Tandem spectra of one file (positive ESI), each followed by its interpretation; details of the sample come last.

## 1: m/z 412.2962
79.0567 3
83.0618 7
93.0660 4 C2H9N2O2+
95.0609 100 C5H7N2+
96.0633 7
97.0637 4
105.0730 5
112.0866 75 C5H10N3+
113.0912 5
121.0771 4
131.0857 5 C10H11+
144.0894 3
150.1030 4
160.0746 3
166.0970 7
171.1180 5
188.0706 3
195.1003 4
376.2784 5
394.2879 17 C25H36N3O+ (loss of H2O)
395.2898 5
410.2863 7
Interpretation: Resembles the [M+H]+ spectrum of *NCCc1ncc[nH]1 with * = one 20:5 acyl chain (m/z 396.3009); the precursor differs by +O. (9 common, 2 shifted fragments) Formula C25H37N3O2, [M+H]+. Suggests an extra oxygen (hydroxylated or oxidized form). The scaffold is a hypothesis. Retention time: 5.4 min.

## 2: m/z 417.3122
91.0536 8 C7H7+
93.0703 10 C7H9+
95.0859 7 C7H11+
105.0710 8 C8H9+
107.0864 7 C8H11+
115.0868 100 C5H11N2O+
116.0707 61 C5H10NO2+
117.0709 16 C9H9+
119.0869 6
129.0715 6
131.0856 22 C10H11+
133.0980 32 C5H13N2O2+
144.0832 5
145.1009 11 C11H13+
159.1176 7 C12H15+
161.1333 7 C12H17+
201.1683 6
381.2872 6
397.2854 10
400.2872 40 C25H38NO3+ (loss of NH3)
401.2882 14
417.3118 14 C25H41N2O3+ (precursor)
Interpretation: C25H41N2O3+; most likely C25H40N2O3 as [M+H]+. No structure assigned. Retention time: 6.1 min.

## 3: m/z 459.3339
91.0546 6 C7H7+
93.0703 5 C7H9+
95.0856 3 C7H11+
105.0703 5 C8H9+
112.0875 11 C5H10N3+
114.1029 4 C5H12N3+
115.0870 7 C5H11N2O+
116.0708 21 C5H10NO2+
117.0713 6
119.0857 6 C9H11+
130.0976 7 C5H12N3O+
131.0858 7 C10H11+
133.1006 6 C10H13+
145.1017 5 C11H13+
158.0930 31 C6H12N3O2+
159.1172 4 C12H15+
175.1195 42 C6H15N4O2+
342.2800 4 C23H36NO+ (loss of C3H7N3O2)
400.2850 9 C25H38NO3+ (loss of CH5N3)
401.2885 3
442.3082 5 C26H40N3O3+ (loss of NH3)
459.3339 100 C26H43N4O3+ (precursor)
Interpretation: C26H43N4O3+; most likely C26H42N4O3 as [M+H]+. No structure assigned. Class: Carboxylic acids and derivatives. Retention time: 6.2 min.

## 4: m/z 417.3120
79.0546 6 C6H7+
91.0545 13 C7H7+
93.0705 8 C7H9+
95.0859 6 C7H11+
105.0703 10 C8H9+
107.0858 7 C8H11+
115.0868 27 C5H11N2O+
116.0709 100 C5H10NO2+
117.0715 15
119.0857 11 C9H11+
121.1015 5 C9H13+
129.0704 5 C10H9+
131.0859 18 C10H11+
133.0989 29
145.1017 14 C11H13+
147.1172 7 C11H15+
157.1018 5 C12H13+
159.1172 10 C12H15+
173.1327 7 C13H17+
187.1489 5 C14H19+
201.1645 8 C15H21+
417.3121 10 C25H41N2O3+ (precursor)
Interpretation: Composition C25H41N2O3+; not identified further. Class: Carboxylic acids and derivatives. Retention time: 6.3 min.

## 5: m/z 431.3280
79.0549 3 C6H7+
84.0813 100 C5H10N+
85.0846 6
91.0546 5 C7H7+
93.0703 4 C7H9+
95.0858 3 C7H11+
105.0703 6 C8H9+
107.0857 4 C8H11+
117.0702 6 C9H9+
119.0860 6 C9H11+
129.1020 7 C6H13N2O+
130.0866 71 C6H12NO2+
131.0871 16
133.1021 6 C10H13+
145.1016 8 C11H13+
147.1136 31 C6H15N2O2+
148.1171 3
159.1178 6 C12H15+
173.1326 4 C13H17+
201.1643 5 C15H21+
368.2961 6 C25H38NO+ (loss of CH5NO2)
431.3275 12 C26H43N2O3+ (precursor)
Interpretation: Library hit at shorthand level: FA 20:5 amide of lysine | C26H42N2O3 | [M+H]+. Double-bond position and branching are not determined. Retention time: 6.3 min.

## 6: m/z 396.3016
83.0544 3
95.0606 100 C5H7N2+
96.0659 6
105.0721 4
112.0869 90 C5H10N3+
131.0870 4
144.0820 16 C10H10N+
145.0828 3
256.2061 6 C18H26N+ (loss of C7H12N2O)
396.3022 30 C25H38N3O+ (precursor)
Interpretation: Composition C25H38N3O+; not identified further. Retention time: 6.4 min.

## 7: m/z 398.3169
83.0610 4
95.0607 94 C5H7N2+
96.0640 8
112.0873 100 C5H10N3+
113.0898 8
380.3061 7 C25H38N3+ (loss of H2O)
381.3099 4
396.3024 5
398.3173 64 C25H40N3O+ (precursor)
Interpretation: C25H40N3O+; most likely C25H39N3O as [M+H]+. No structure assigned. Retention time: 6.5 min.

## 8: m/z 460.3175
91.0547 22 C7H7+
93.0703 18 C7H9+
105.0702 22 C8H9+
107.0861 17 C8H11+
113.0712 53 C5H9N2O+
117.0701 27 C9H9+
119.0855 27 C9H11+
121.1014 16 C9H13+
129.0703 15 C10H9+
131.0856 53 C10H11+
133.1014 29 C10H13+
143.0859 14 C11H11+
145.1015 43 C11H13+
147.1167 18 C11H15+
157.1016 15 C12H13+
159.0768 100 C6H11N2O3+
159.1173 28 C12H15+
171.1172 14 C13H15+
173.1333 29 C13H17+
187.1483 18 C14H19+
201.1641 23 C15H21+
285.2224 16 C20H29O+ (loss of C6H13N3O3)
Interpretation: FA 20:5 amide of citrulline, C26H41N3O4, [M+H]+ (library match). Double-bond position and branching are not determined. Retention time: 6.9 min.

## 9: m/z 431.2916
83.0607 7 C4H7N2+
84.0448 21 C4H6NO+
91.0548 8 C7H7+
93.0704 6 C7H9+
95.0858 3
101.0709 4
105.0700 8 C8H9+
107.0857 4 C8H11+
117.0706 10 C9H9+
119.0859 6 C9H11+
129.0671 21 C5H9N2O2+
130.0502 100 C5H8NO3+
131.0531 5
131.0860 14 C10H11+
133.1014 6 C10H13+
145.1021 11 C11H13+
147.0767 29 C5H11N2O3+
147.1169 4
157.1020 3
159.1173 6 C12H15+
173.1324 5 C13H17+
201.1647 5 C15H21+
Interpretation: C25H39N2O4+; most likely C25H38N2O4 as [M+H]+. No structure assigned. Retention time: 7.0 min.

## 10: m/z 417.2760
87.0559 24 C3H7N2O+
88.0397 10 C3H6NO2+
91.0546 20 C7H7+
93.0698 16 C7H9+
95.0856 11 C7H11+
105.0701 20 C8H9+
107.0859 11 C8H11+
116.0345 17 C4H6NO3+
117.0700 20 C9H9+
119.0854 22 C9H11+
121.1013 10 C9H13+
129.0703 11 C10H9+
131.0856 37 C10H11+
133.0612 100 C4H9N2O3+
133.1016 21 C10H13+
145.1017 30 C11H13+
147.1172 13 C11H15+
157.1018 10 C12H13+
159.1175 19 C12H15+
171.1171 9 C13H15+
173.1323 12 C13H17+
201.1650 14 C15H21+
Interpretation: C24H37N2O4+; most likely C24H36N2O4 as [M+H]+. No structure assigned. Retention time: 7.0 min.

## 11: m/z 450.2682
75.0271 7 C3H7S+
79.0541 4 C6H7+
91.0551 6 C7H7+
93.0699 6 C7H9+
102.0551 9 C4H8NO2+
105.0705 6 C8H9+
117.0694 5 C9H9+
119.0852 7 C9H11+
131.0860 10 C10H11+
133.1009 7 C10H13+
144.0816 16 C10H10N+
145.1020 6 C11H13+
149.0270 40 C5H9O3S+
156.0669 10
159.1176 9 C12H15+
166.0535 76 C5H12NO3S+
167.0572 5
173.1326 6 C13H17+
201.1646 6 C15H21+
340.2630 7 C23H34NO+ (loss of C2H6O3S)
386.2696 100 C24H36NO3+ (loss of CH4OS)
387.2727 28
Interpretation: C25H40NO4S+; most likely C25H39NO4S as [M+H]+. No structure assigned. Retention time: 7.0 min.

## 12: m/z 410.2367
105.0703 17 C8H9+
107.0859 13 C8H11+
117.0702 12 C9H9+
119.0855 19 C9H11+
121.1010 13 C9H13+
126.0220 100 C2H8NO3S+
131.0857 23 C10H11+
133.1016 26 C10H13+
135.1171 17 C10H15+
145.1019 26 C11H13+
147.1171 20 C11H15+
159.1171 22 C12H15+
161.1329 16 C12H17+
171.1176 12 C13H15+
173.1326 21 C13H17+
175.1490 19 C13H19+
183.1168 15 C14H15+
187.1486 22 C14H19+
201.1646 23 C15H21+
267.2118 26 C20H27+ (loss of C2H9NO4S)
285.2220 34 C20H29O+ (loss of C2H7NO3S)
410.2368 21 C22H36NO4S+ (precursor)
Interpretation: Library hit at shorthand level: FA 20:5 amide of taurine | C22H35NO4S | [M+H]+. Retention time: 7.0 min.

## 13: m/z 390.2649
91.0547 41 C7H7+
93.0698 32 C7H9+
95.0859 21 C7H11+
105.0702 47 C8H9+
106.0500 81 C3H8NO3+
107.0853 21 C8H11+
117.0702 41 C9H9+
119.0860 43 C9H11+
121.1012 25 C9H13+
129.0703 27 C10H9+
131.0858 100 C10H11+
133.1017 39 C10H13+
143.0860 34 C11H11+
145.1013 66 C11H13+
147.1178 28 C11H15+
157.1012 22 C12H13+
159.1177 52 C12H15+
161.1333 25 C12H17+
171.1179 24 C13H15+
173.1332 32 C13H17+
187.1485 21 C14H19+
201.1641 28 C15H21+ (loss of C8H15NO4)
Interpretation: C23H36NO4+; most likely C23H35NO4 as [M+H]+. No structure assigned. Retention time: 7.2 min.

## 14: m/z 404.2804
79.0550 12 C6H7+
91.0545 31 C7H7+
93.0699 17 C7H9+
95.0857 10 C7H11+
102.0551 17 C4H8NO2+
105.0698 25 C8H9+
107.0860 11 C8H11+
117.0698 28 C9H9+
119.0861 23 C9H11+
120.0658 100 C4H10NO3+
129.0703 17 C10H9+
131.0857 51 C10H11+
133.1012 25 C10H13+
143.0857 15 C11H11+
145.1019 35 C11H13+
147.1170 13 C11H15+
157.1019 13 C12H13+
159.1171 24 C12H15+
171.1171 12 C13H15+
173.1334 15 C13H17+
187.1485 11 C14H19+
201.1644 15 C15H21+
Interpretation: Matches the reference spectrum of FA 20:5 amide of threonine: C24H37NO4, ion [M+H]+. Retention time: 7.2 min.

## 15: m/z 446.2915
79.0548 9 C6H7+
93.0696 8 C7H9+
98.0608 51 C5H8NO+
105.0696 11 C8H9+
116.0710 27 C5H10NO2+
117.0706 12 C9H9+
119.0855 14 C9H11+
121.1013 8 C9H13+
129.0700 7 C10H9+
131.0854 24 C10H11+
133.1013 9 C10H13+
143.0851 7 C11H11+
144.0660 100 C6H10NO3+
145.0682 7
145.1014 16 C11H13+
147.1167 7 C11H15+
157.1021 6 C12H13+
159.1167 12 C12H15+
162.0767 42 C6H12NO4+
173.1335 10 C13H17+
187.1488 12 C14H19+
201.1646 10 C15H21+
Interpretation: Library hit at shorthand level: FA 20:5 amide of aminoadipate | C26H39NO5 | [M+H]+. Double-bond position and branching are not determined. Retention time: 7.2 min.

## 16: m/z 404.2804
79.0549 17 C6H7+
91.0546 39 C7H7+
93.0704 29 C7H9+
95.0859 17 C7H11+
102.0552 67 C4H8NO2+
105.0704 35 C8H9+
107.0859 15 C8H11+
117.0698 36 C9H9+
119.0860 35 C9H11+
120.0658 100 C4H10NO3+
121.1012 16 C9H13+
129.0701 24 C10H9+
131.0859 67 C10H11+
133.1015 31 C10H13+
143.0858 17 C11H11+
145.1017 50 C11H13+
147.1163 19 C11H15+
157.1015 19 C12H13+
159.1171 33 C12H15+
171.1173 15 C13H15+
173.1331 22 C13H17+
201.1646 20 C15H21+
Interpretation: FA 20:5 amide of threonine, C24H37NO4, [M+H]+ (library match). The chain is known only by its carbons and double bonds. Retention time: 7.4 min.

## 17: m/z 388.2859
79.0549 11 C6H7+
86.0606 100 C4H8NO+
87.0446 29 C4H7O2+
91.0550 33 C7H7+
93.0701 27 C7H9+
95.0858 16 C7H11+
104.0705 27 C4H10NO2+
105.0698 28 C8H9+
107.0867 18 C8H11+
117.0703 28 C9H9+
119.0865 27 C9H11+
129.0713 22
131.0859 47 C10H11+
133.1016 28 C10H13+
143.0845 13
145.1017 39 C11H13+
147.1172 17 C11H15+
157.1017 16 C12H13+
159.1174 23 C12H15+
173.1327 16 C13H17+
187.1493 12 C14H19+
201.1646 12 C15H21+ (loss of C9H17NO3)
Interpretation: Composition C24H38NO3+; not identified further. Class: Carboxylic acids and derivatives. Retention time: 7.5 min.

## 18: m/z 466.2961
91.0546 9 C7H7+
93.0698 5 C7H9+
105.0702 5 C8H9+
117.0703 7 C9H9+
119.0494 13 C8H7O+
119.0855 7 C9H11+
123.0442 18 C7H7O2+
129.0704 5 C10H9+
131.0861 15 C10H11+
133.1017 7 C10H13+
136.0762 100 C8H10NO+
137.0792 10
145.1017 11 C11H13+
147.0449 12 C9H7O2+
157.1012 4 C12H13+
159.1172 9 C12H15+
165.0553 67 C9H9O3+
166.0586 7
173.1329 6 C13H17+
182.0820 33 C9H12NO3+
187.1483 5 C14H19+
201.1643 7 C15H21+
Interpretation: C29H39NO4, seen as [M+H]+: FA 20:5 amide of tyrosine. Double-bond position and branching are not determined. Retention time: 7.5 min.

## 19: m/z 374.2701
79.0549 24 C6H7+
90.0553 34 C3H8NO2+
91.0546 60 C7H7+
93.0703 34 C7H9+
95.0857 23 C7H11+
105.0703 53 C8H9+
107.0858 32 C8H11+
117.0702 53 C9H9+
119.0858 53 C9H11+
121.1011 23 C9H13+
129.0703 35 C10H9+
131.0858 100 C10H11+
133.1011 46 C10H13+
143.0863 28 C11H11+
145.1016 77 C11H13+
147.1176 29 C11H15+
157.1017 22 C12H13+
159.1170 51 C12H15+
171.1171 23 C13H15+
173.1327 38 C13H17+
187.1490 25 C14H19+ (loss of C9H17NO3)
201.1644 30 C15H21+ (loss of C8H15NO3)
Interpretation: C23H35NO3, seen as [M+H]+: FA 20:5 amide of alanine. Retention time: 7.6 min.

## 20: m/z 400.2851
79.0535 4
91.0544 10 C7H7+
93.0701 7 C7H9+
95.0861 4 C7H11+
105.0703 7 C8H9+
107.0860 4
116.0706 100 C5H10NO2+
117.0715 14
119.0860 10 C9H11+
121.1016 4
129.0691 4
131.0859 13 C10H11+
133.1015 8 C10H13+
143.0856 4 C11H11+
145.1017 8 C11H13+
147.1168 5 C11H15+
157.1011 4
159.1175 9 C12H15+
169.1014 4
173.1329 5 C13H17+
187.1480 4
201.1652 4
Interpretation: Composition C25H38NO3+; not identified further. Retention time: 7.8 min.

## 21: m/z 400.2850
79.0546 5 C6H7+
91.0543 10 C7H7+
93.0702 8 C7H9+
95.0860 4 C7H11+
105.0702 8 C8H9+
107.0858 4 C8H11+
116.0707 100 C5H10NO2+
117.0715 13
119.0858 9 C9H11+
121.1015 3
129.0702 4
131.0856 15 C10H11+
133.1012 8 C10H13+
143.0857 4 C11H11+
145.1013 12 C11H13+
147.1171 5 C11H15+
157.1021 4
159.1172 7 C12H15+
171.1170 3
173.1329 5 C13H17+
187.1485 3
201.1639 4 C15H21+ (loss of C10H17NO3)
Interpretation: Composition C25H38NO3+; not identified further. Retention time: 7.9 min.

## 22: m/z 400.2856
79.0551 5 C6H7+
91.0547 10 C7H7+
93.0702 7 C7H9+
95.0861 5 C7H11+
105.0701 9 C8H9+
107.0860 5 C8H11+
116.0709 100 C5H10NO2+
117.0716 13
119.0858 9 C9H11+
121.1017 4
129.0701 4 C10H9+
131.0858 15 C10H11+
133.1016 8 C10H13+
143.0856 4 C11H11+
145.1014 11 C11H13+
147.1173 4 C11H15+
157.1017 3
159.1173 7 C12H15+
161.1329 3
173.1331 5 C13H17+
187.1488 3
201.1644 4
Interpretation: Composition C25H38NO3+; not identified further. Retention time: 7.9 min.

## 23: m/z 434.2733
91.0547 24 C7H7+
93.0704 17 C7H9+
95.0863 12 C7H11+
104.0532 74 C4H10NS+
105.0700 27 C8H9+
107.0858 12 C8H11+
117.0700 27 C9H9+
119.0860 24 C9H11+
129.0703 16 C10H9+
131.0858 51 C10H11+
133.0322 100 C5H9O2S+
133.1014 24 C10H13+
143.0861 15 C11H11+
145.1015 40 C11H13+
147.1175 14 C11H15+
150.0590 98 C5H12NO2S+
157.1015 15 C12H13+
159.1174 26 C12H15+
171.1172 13 C13H15+
173.1328 17 C13H17+
187.1489 13 C14H19+
201.1643 20 C15H21+
Interpretation: C25H39NO3S, seen as [M+H]+: FA 20:5 amide of methionine. Double-bond position and branching are not determined. Retention time: 7.9 min.

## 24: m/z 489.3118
130.0658 6 C9H8N+
131.0857 5 C10H11+
132.0814 6 C9H10N+
144.0814 6 C10H10N+
145.1013 4 C11H13+
146.0605 28 C9H8NO+
159.0922 31 C10H11N2+
160.0948 4
170.0608 5 C11H8NO+
188.0713 100 C11H10NO2+
189.0744 13
201.1644 3 C15H21+
205.0981 8 C11H13N2O2+
Interpretation: C31H40N2O3, seen as [M+H]+: FA 20:5 amide of tryptophan. Retention time: 8.0 min.

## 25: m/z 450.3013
79.0548 4 C6H7+
91.0545 5 C7H7+
93.0702 4 C7H9+
103.0545 4 C8H7+
105.0702 6 C8H9+
117.0701 6 C9H9+
119.0859 7 C9H11+
120.0812 100 C8H10N+
121.0846 10
129.0699 4 C10H9+
131.0857 12 C10H11+
133.1020 5 C10H13+
143.0853 3 C11H11+
145.1014 9 C11H13+
149.0595 4 C9H9O2+
152.1075 5
157.1021 4 C12H13+
159.1171 7 C12H15+
166.0869 35 C9H12NO2+
173.1326 5 C13H17+
187.1478 4 C14H19+
201.1646 5 C15H21+
Interpretation: FA 20:5 amide of phenylalanine, C29H39NO3, [M+H]+ (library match). The chain is known only by its carbons and double bonds. Retention time: 8.2 min.

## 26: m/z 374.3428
79.0548 43 C6H7+
81.0707 62 C6H9+
88.1124 82 C5H14N+
91.0540 78 C7H7+
93.0694 76 C7H9+
95.0856 44 C7H11+
105.0705 83 C8H9+
107.0858 91 C8H11+
119.0855 72 C9H11+
121.1015 76 C9H13+
131.0867 48 C10H11+
133.1012 100 C10H13+
135.1169 40 C10H15+
145.1010 53 C11H13+
147.1184 55
156.1392 67 C9H18NO+
159.1167 31 C12H15+
161.1319 44 C12H17+
170.1542 69 C10H20NO+
171.1173 32 C13H15+
189.1295 30
245.2254 36
Interpretation: C25H44NO+; most likely C25H43NO as [M+H]+. No structure assigned. Retention time: 9.1 min.
Ranked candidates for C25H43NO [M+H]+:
  17% CCCCC=CCC=CCC=CCC=CCCCCC(=O)NCCCCC (in silico)
  83% something else

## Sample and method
Mass spectrometer: maXis
Study design: Crude synthetic mixtures of N-acyl amides, made with fatty acids of different chain lengths and unsaturation, were analysed by LC-MS/MS. The spectra serve as reference standards for reverse metabolomics searches of public datasets. There is no biological comparison.
Preparation in this study: Fatty acids chemically coupled to amines; crude mixtures analysed by LC-MS/MS on a Bruker maXis Q-ToF in positive mode, Kinetex polar C18 column, water/acetonitrile with 0.1% formic acid gradient.
Run type: standard
Method: LC-MS/MS positive mode, maXis Q-ToF
Material: synthetic N-acyl amide mixture from C20:5 fatty acid
Study: Synthetic mixtures of acyl amides
Keywords: acyl amides, lipid
